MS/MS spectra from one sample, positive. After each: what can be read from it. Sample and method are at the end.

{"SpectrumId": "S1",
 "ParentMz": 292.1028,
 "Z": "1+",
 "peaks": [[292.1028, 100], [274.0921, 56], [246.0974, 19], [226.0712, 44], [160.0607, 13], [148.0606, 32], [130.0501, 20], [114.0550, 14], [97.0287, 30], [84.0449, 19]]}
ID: Composition C11H18NO8+; not identified further. Estimated probability 1.00. tR 541 s. CE 30.
Peaks: 292.1028 C11H18NO8+ precursor; 274.0921 C11H16NO7+ loss of H2O; 246.0974 C10H16NO6+ loss of CH2O2; 226.0712 C10H12NO5+ loss of CH6O3; 160.0607 C6H10NO4+; 148.0606 C5H10NO4+; 130.0501 C5H8NO3+; 114.0550 C5H8NO2+; 97.0287 C5H5O2+; 84.0449 C4H6NO+

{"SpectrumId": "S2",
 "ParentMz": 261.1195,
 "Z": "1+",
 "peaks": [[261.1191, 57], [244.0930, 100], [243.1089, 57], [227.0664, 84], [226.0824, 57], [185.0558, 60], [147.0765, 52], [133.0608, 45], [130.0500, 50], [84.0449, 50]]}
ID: Likely formula C9H16N4O5 ([M+H]+, ion C9H17N4O5+). Likely class: Carboxylic acids and derivatives. Estimated probability 1.00. tR 543 s. CE 30.
Peaks: 261.1191 C9H17N4O5+ precursor; 244.0930 C9H14N3O5+ loss of NH3; 243.1089 C9H15N4O4+ loss of H2O; 226.0824 C9H12N3O4+ loss of H2O + NH3; 185.0558 C7H9N2O4+ loss of C2H8N2O; 147.0765 C5H11N2O3+; 133.0608 C4H9N2O3+; 130.0500 C5H8NO3+; 84.0449 C4H6NO+
Candidates for C9H16N4O5 [M+H]+, with the chance of each: 0.12 Asn-Gln, NC(=O)CCC(NC(=O)C(N)CC(N)=O)C(=O)O; 0.06 Glutaminyl-asparagine, NC(=O)CCC(N)C(=O)NC(CC(N)=O)C(=O)O; 0.82 something else

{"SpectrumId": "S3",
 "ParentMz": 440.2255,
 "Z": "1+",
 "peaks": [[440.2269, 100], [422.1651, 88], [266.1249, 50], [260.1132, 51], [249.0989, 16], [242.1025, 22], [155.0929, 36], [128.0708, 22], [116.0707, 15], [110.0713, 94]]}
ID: Likely formula C18H29N7O6 ([M+H]+, ion C18H30N7O6+). Estimated probability 1.00. tR 543 s. CE 30.
Peaks: 440.2269 C18H30N7O6+ precursor; 266.1249 C11H16N5O3+; 260.1132 C11H18NO6+; 249.0989 C11H13N4O3+; 242.1025 C11H16NO5+; 155.0929 C6H11N4O+; 128.0708 C6H10NO2+; 116.0707 C5H10NO2+; 110.0713 C5H8N3+
Candidates for C18H29N7O6 [M+H]+, with the chance of each: 0.22 CC(C)C(NC(=O)CNC(=O)C(CCC(N)=O)NC(=O)C(N)Cc1cnc[nH]1)C(=O)O (in silico); 0.78 something else

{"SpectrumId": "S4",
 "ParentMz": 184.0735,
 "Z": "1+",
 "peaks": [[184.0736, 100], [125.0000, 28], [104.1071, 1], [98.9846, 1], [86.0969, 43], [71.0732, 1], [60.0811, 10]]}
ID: Composition C5H15NO4P+; not identified further. Estimated probability 1.00. tR 541 s. CE 30.
Peaks: 184.0736 C5H15NO4P+ precursor; 125.0000 C2H6O4P+ loss of C3H9N; 86.0969 C5H12N+ loss of H3PO4; 60.0811 C3H10N+

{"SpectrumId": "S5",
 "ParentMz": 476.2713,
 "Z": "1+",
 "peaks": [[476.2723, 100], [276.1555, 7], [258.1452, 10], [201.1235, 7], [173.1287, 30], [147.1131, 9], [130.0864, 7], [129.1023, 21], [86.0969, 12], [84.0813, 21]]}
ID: Likely formula C20H37N5O8 ([M+H]+, ion C20H38N5O8+). Estimated probability 0.93. tR 537 s. CE 30.
Peaks: 476.2723 C20H38N5O8+ precursor; 276.1555 C11H22N3O5+; 258.1452 C11H20N3O4+; 201.1235 C9H17N2O3+; 173.1287 C8H17N2O2+; 147.1131 C6H15N2O2+; 130.0864 C6H12NO2+; 129.1023 C6H13N2O+; 86.0969 C5H12N+; 84.0813 C5H10N+
Candidates for C20H37N5O8 [M+H]+, with the chance of each: 0.06 CC(C)CC(NC(=O)C(N)CO)C(=O)NC(CCC(=O)O)C(=O)NC(CCCCN)C(=O)O (in silico); 0.04 CCC(C)C(NC(=O)C(N)CO)C(=O)NC(CCC(=O)O)C(=O)NC(CCCCN)C(=O)O (in silico); 0.03 CC(C)CC(N)C(=O)NC(CO)C(=O)NC(CCC(=O)O)C(=O)NC(CCCCN)C(=O)O (in silico); 0.87 something else

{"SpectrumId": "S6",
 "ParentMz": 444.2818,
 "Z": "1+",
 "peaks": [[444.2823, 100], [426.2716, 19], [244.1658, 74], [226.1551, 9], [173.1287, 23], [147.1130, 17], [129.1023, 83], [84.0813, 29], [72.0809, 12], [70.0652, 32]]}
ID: Likely formula C20H37N5O6 ([M+H]+, ion C20H38N5O6+). Estimated probability 0.98. tR 543 s. CE 30.
Peaks: 444.2823 C20H38N5O6+ precursor; 426.2716 C20H36N5O5+ loss of H2O; 244.1658 C11H22N3O3+; 226.1551 C11H20N3O2+; 173.1287 C8H17N2O2+; 147.1130 C6H15N2O2+; 129.1023 C6H13N2O+; 84.0813 C5H10N+; 72.0809 C4H10N+; 70.0652 C4H8N+
Candidates for C20H37N5O6 [M+H]+, with the chance of each: 0.11 CC(C)C(NC(=O)C(N)C(C)O)C(=O)NC(CCCCN)C(=O)N1CCCC1C(=O)O (in silico); 0.03 CC(C)CC(NC(=O)C(N)CO)C(=O)NC(CCCCN)C(=O)N1CCCC1C(=O)O (in silico); 0.86 something else

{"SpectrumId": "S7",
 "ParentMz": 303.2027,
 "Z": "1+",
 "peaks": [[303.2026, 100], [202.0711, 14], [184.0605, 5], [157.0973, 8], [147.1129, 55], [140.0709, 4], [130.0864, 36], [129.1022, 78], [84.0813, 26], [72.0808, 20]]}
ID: Likely formula C13H26N4O4 ([M+H]+, ion C13H27N4O4+). Estimated probability 0.99. tR 536 s. CE 30.
Peaks: 303.2026 C13H27N4O4+ precursor; 157.0973 C7H13N2O2+; 147.1129 C6H15N2O2+; 140.0709 C7H10NO2+; 130.0864 C6H12NO2+; 129.1022 C6H13N2O+; 84.0813 C5H10N+; 72.0808 C4H10N+
Candidates for C13H26N4O4 [M+H]+, with the chance of each: 0.48 glycylvalyllysine, CC(C)C(NC(=O)CN)C(=O)NC(CCCCN)C(=O)O; 0.52 something else

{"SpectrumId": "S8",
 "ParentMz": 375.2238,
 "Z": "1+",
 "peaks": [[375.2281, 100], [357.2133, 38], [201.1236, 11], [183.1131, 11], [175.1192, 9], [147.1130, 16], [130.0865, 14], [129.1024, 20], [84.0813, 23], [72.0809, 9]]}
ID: Not annotated. tR 542 s. CE 30.

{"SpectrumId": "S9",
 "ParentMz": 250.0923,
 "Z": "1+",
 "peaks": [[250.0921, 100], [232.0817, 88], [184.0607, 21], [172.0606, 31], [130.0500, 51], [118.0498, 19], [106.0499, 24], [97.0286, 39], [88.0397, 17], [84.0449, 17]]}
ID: Composition C9H16NO7+; not identified further. Estimated probability 1.00. tR 540 s. CE 30.
Peaks: 250.0921 C9H16NO7+ precursor; 232.0817 C9H14NO6+ loss of H2O; 184.0607 C8H10NO4+ loss of CH6O3; 172.0606 C7H10NO4+ loss of C2H6O3; 130.0500 C5H8NO3+; 118.0498 C4H8NO3+; 106.0499 C3H8NO3+; 97.0286 C5H5O2+; 88.0397 C3H6NO2+; 84.0449 C4H6NO+
Candidates for C9H17NO8 [M+H-H2O]+, with the chance of each: 0.06 N-(1-Deoxy-1-fructosyl)serine, O=C(O)C(CO)NCC1(O)OC(CO)C(O)C1O; 0.05 O=C(O)C(CO)NCC(=O)C(O)C(O)C(O)CO; 0.05 O=C(O)C(CO)NCC1(O)OCC(O)C(O)C1O; 0.03 O=CC(NC(CO)C(=O)O)C(O)C(O)C(O)CO (in silico); 0.81 something else

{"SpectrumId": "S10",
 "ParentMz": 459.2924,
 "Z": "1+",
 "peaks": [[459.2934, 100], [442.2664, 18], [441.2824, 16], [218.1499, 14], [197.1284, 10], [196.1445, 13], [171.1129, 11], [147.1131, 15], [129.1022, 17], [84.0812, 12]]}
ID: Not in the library, but it fragments like glutaminylleucyllysine (CC(C)CC(NC(=O)C(N)CCC(N)=O)C(=O)NC(CCCCN)C(=O)O) offset by +71.0371 = +C3H5NO. That gives C20H38N6O6 ([M+H]+). The link is tentative. tR 546 s. CE 30.
Peaks: 459.2934 C20H39N6O6+ precursor; 442.2664 C20H36N5O6+ loss of NH3; 441.2824 C20H37N6O5+ loss of H2O; 218.1499 C9H20N3O3+; 197.1284 C10H17N2O2+; 196.1445 C10H18N3O+; 147.1131 C6H15N2O2+; 129.1022 C6H13N2O+; 84.0812 C5H10N+

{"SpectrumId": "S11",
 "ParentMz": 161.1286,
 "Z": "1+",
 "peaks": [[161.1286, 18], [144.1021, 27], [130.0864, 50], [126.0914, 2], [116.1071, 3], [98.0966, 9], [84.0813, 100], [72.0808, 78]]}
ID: Composition C7H17N2O2+; not identified further. Estimated probability 1.00. tR 537 s. CE 30.
Peaks: 161.1286 C7H17N2O2+ precursor; 144.1021 C7H14NO2+ loss of NH3; 130.0864 C6H12NO2+ loss of CH5N; 98.0966 C6H12N+ loss of CH5NO2; 84.0813 C5H10N+ loss of C2H7NO2; 72.0808 C4H10N+ loss of C3H7NO2

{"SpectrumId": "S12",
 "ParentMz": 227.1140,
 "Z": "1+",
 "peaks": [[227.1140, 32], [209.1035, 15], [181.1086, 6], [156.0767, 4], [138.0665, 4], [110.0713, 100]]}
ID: Likely formula C9H14N4O3 ([M+H]+, ion C9H15N4O3+). Estimated probability 0.97. tR 547 s. CE 30.
Peaks: 227.1140 C9H15N4O3+ precursor; 209.1035 C9H13N4O2+ loss of H2O; 181.1086 C8H13N4O+ loss of CH2O2; 110.0713 C5H8N3+
Candidates for C9H14N4O3 [M+H]+, with the chance of each: 0.26 Alanylhistidine, CC(N)C(=O)NC(Cc1cnc[nH]1)C(=O)O; 0.04 CC(NC(=O)C(N)Cc1cnc[nH]1)C(=O)O; 0.03 Carnosine, NCCC(=O)NC(Cc1cnc[nH]1)C(=O)O; 0.67 something else

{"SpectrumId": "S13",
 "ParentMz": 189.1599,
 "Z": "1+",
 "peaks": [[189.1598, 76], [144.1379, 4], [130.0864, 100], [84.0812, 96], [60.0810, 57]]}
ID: Composition C9H21N2O2+; not identified further. Estimated probability 1.00. tR 532 s. CE 30.
Peaks: 189.1598 C9H21N2O2+ precursor; 130.0864 C6H12NO2+ loss of C3H9N; 84.0812 C5H10N+; 60.0810 C3H10N+

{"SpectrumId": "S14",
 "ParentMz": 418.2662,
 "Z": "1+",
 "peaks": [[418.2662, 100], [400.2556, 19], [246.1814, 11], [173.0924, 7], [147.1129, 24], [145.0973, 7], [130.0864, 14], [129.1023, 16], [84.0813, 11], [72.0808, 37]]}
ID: Likely formula C18H35N5O6 ([M+H]+, ion C18H36N5O6+). Estimated probability 0.99. tR 545 s. CE 30.
Peaks: 418.2662 C18H36N5O6+ precursor; 400.2556 C18H34N5O5+ loss of H2O; 246.1814 C11H24N3O3+; 173.0924 C7H13N2O3+; 147.1129 C6H15N2O2+; 145.0973 C6H13N2O2+; 130.0864 C6H12NO2+; 129.1023 C6H13N2O+; 84.0813 C5H10N+; 72.0808 C4H10N+
Candidates for C18H35N5O6 [M+H]+, with the chance of each: 0.19 CC(N)C(=O)NC(C(=O)NC(C(=O)NC(CCCCN)C(=O)O)C(C)C)C(C)O (in silico); 0.81 something else

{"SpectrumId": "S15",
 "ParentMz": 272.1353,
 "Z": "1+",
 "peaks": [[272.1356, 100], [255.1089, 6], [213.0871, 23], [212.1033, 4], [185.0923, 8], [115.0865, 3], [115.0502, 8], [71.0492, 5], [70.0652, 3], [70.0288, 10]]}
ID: Likely formula C10H17N5O4 ([M+H]+, ion C10H18N5O4+). Likely class: Carboxylic acids and derivatives. Estimated probability 0.97. tR 529 s. CE 30.
Peaks: 272.1356 C10H18N5O4+ precursor; 255.1089 C10H15N4O4+ loss of NH3; 213.0871 C9H13N2O4+ loss of CH5N3; 212.1033 C9H14N3O3+ loss of CH4N2O; 185.0923 C8H13N2O3+ loss of C2H5N3O; 115.0865 C5H11N2O+; 115.0502 C4H7N2O2+; 71.0492 C4H7O+; 70.0652 C4H8N+; 70.0288 C3H4NO+

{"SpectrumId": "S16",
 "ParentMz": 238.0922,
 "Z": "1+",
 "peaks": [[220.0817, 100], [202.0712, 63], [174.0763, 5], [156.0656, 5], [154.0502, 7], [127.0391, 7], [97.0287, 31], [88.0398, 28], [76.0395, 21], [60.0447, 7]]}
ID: Likely formula C8H15NO7 ([M+H]+, ion C8H16NO7+). Estimated probability 0.99. tR 539 s. CE 30.
Peaks: 220.0817 C8H14NO6+ loss of H2O; 202.0712 C8H12NO5+ loss of 2 H2O; 174.0763 C7H12NO4+ loss of CH2O2 + H2O; 156.0656 C7H10NO3+ loss of CH6O4; 154.0502 C7H8NO3+ loss of CH8O4; 127.0391 C6H7O3+; 97.0287 C5H5O2+; 88.0398 C3H6NO2+; 76.0395 C2H6NO2+; 60.0447 C2H6NO+

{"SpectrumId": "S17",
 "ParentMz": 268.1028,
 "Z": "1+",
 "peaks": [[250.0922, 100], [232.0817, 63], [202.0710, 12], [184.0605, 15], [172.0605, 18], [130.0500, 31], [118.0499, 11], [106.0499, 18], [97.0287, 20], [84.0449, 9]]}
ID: Likely formula C9H17NO8 ([M+H]+, ion C9H18NO8+). Estimated probability 1.00. tR 542 s. CE 30.
Peaks: 250.0922 C9H16NO7+ loss of H2O; 232.0817 C9H14NO6+ loss of 2 H2O; 202.0710 C8H12NO5+ loss of CH6O3; 184.0605 C8H10NO4+ loss of CH8O4; 172.0605 C7H10NO4+ loss of C2H8O4; 130.0500 C5H8NO3+; 118.0499 C4H8NO3+; 106.0499 C3H8NO3+; 97.0287 C5H5O2+; 84.0449 C4H6NO+
Candidates for C9H17NO8 [M+H]+, with the chance of each: 0.10 N-(1-Deoxy-1-fructosyl)serine, O=C(O)C(CO)NCC1(O)OC(CO)C(O)C1O; 0.90 something else

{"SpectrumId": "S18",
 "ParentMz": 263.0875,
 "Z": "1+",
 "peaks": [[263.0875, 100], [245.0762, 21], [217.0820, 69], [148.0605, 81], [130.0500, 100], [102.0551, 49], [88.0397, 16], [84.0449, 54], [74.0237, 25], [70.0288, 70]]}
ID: Likely formula C9H14N2O7 ([M+H]+, ion C9H15N2O7+). Estimated probability 1.00. tR 543 s. CE 30.
Peaks: 263.0875 C9H15N2O7+ precursor; 245.0762 C9H13N2O6+ loss of H2O; 217.0820 C8H13N2O5+ loss of CH2O2; 148.0605 C5H10NO4+; 130.0500 C5H8NO3+; 102.0551 C4H8NO2+; 88.0397 C3H6NO2+; 84.0449 C4H6NO+; 74.0237 C2H4NO2+; 70.0288 C3H4NO+
Candidates for C9H14N2O7 [M+H]+, with the chance of each: 0.28 beta-Asp-Glu, NC(CC(=O)NC(CCC(=O)O)C(=O)O)C(=O)O; 0.04 Asp-Glu, NC(CC(=O)O)C(=O)NC(CCC(=O)O)C(=O)O; 0.68 something else

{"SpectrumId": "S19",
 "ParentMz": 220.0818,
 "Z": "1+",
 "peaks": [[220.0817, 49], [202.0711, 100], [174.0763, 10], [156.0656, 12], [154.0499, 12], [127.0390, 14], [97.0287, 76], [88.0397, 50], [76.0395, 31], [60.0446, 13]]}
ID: Composition C8H14NO6+; not identified further. Estimated probability 1.00. May be an in-source fragment of S16. tR 540 s. CE 30.
Peaks: 220.0817 C8H14NO6+ precursor; 202.0711 C8H12NO5+ loss of H2O; 174.0763 C7H12NO4+ loss of CH2O2; 156.0656 C7H10NO3+ loss of CH2O2 + H2O; 154.0499 C7H8NO3+ loss of CH6O3; 127.0390 C6H7O3+ loss of C2H7NO3; 97.0287 C5H5O2+; 88.0397 C3H6NO2+; 76.0395 C2H6NO2+; 60.0446 C2H6NO+

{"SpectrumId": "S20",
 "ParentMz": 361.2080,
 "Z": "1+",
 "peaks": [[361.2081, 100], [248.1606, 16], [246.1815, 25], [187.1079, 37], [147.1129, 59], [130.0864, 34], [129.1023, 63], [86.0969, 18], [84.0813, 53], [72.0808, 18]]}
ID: Likely formula C15H28N4O6 ([M+H]+, ion C15H29N4O6+). Estimated probability 1.00. tR 540 s. CE 30.
Peaks: 361.2081 C15H29N4O6+ precursor; 248.1606 C10H22N3O4+; 246.1815 C11H24N3O3+; 187.1079 C8H15N2O3+; 147.1129 C6H15N2O2+; 130.0864 C6H12NO2+; 129.1023 C6H13N2O+; 86.0969 C5H12N+; 84.0813 C5H10N+; 72.0808 C4H10N+
Candidates for C15H28N4O6 [M+H]+, with the chance of each: 0.48 aspartylvalyllysine, CC(C)C(NC(=O)C(N)CC(=O)O)C(=O)NC(CCCCN)C(=O)O; 0.52 something else

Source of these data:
Instrument: Thermo Q Exactive HF hybrid Orbitrap
Run type: pooled QC
Sample: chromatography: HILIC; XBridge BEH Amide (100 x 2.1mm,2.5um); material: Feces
Project: Short-term alterations in dietary amino acids override host genetic susceptibility and reveal mechanisms of Salmonella Typhimurium small intestine colonization
